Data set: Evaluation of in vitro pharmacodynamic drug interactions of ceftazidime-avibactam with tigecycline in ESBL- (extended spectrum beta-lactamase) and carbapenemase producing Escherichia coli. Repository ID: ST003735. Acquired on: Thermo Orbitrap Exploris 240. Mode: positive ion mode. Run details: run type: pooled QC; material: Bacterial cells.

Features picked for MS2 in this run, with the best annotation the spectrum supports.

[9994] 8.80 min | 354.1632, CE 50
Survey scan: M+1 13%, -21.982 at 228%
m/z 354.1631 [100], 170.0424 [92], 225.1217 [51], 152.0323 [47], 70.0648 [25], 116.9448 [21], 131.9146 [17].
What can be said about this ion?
Likely formula C14H25N3O6 ([M+Na]+, ion C14H25N3NaO6+). Confidence 0.97.
Assigned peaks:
70.0648 C4H8N+
152.0323 C5H7NNaO3+
170.0424 C5H9NNaO4+
354.1631 C14H25N3NaO6+ precursor

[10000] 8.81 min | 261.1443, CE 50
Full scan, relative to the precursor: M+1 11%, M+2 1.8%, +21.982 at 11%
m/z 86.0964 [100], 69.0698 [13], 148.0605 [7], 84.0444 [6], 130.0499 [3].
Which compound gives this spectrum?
[M+H]+ of C11H20N2O5. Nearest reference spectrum Leu-Glu, CC(C)CC(N)C(=O)NC(CCC(=O)O)C(=O)O; the fit is partial, so an isomer is as likely. The spectrum does not separate it from Isoleucylglutamate (CCC(C)C(N)C(=O)NC(CCC(=O)O)C(=O)O). Belongs to Organic acids and derivatives > Carboxylic acids and derivatives.
Assigned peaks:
69.0698 C5H9+
84.0444 C4H6NO+
86.0964 C5H12N+
130.0499 C5H8NO3+
148.0605 C5H10NO4+

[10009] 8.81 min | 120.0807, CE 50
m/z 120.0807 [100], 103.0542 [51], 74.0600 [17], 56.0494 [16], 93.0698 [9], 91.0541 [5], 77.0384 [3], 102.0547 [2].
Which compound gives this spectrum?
The ion is C8H10N+. Possibly formed in the source. Confidence 1.00.
Assigned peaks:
56.0494 C3H6N+
77.0384 C6H5+
91.0541 C7H7+
93.0698 C7H9+
103.0542 C8H7+
120.0807 C8H10N+ precursor
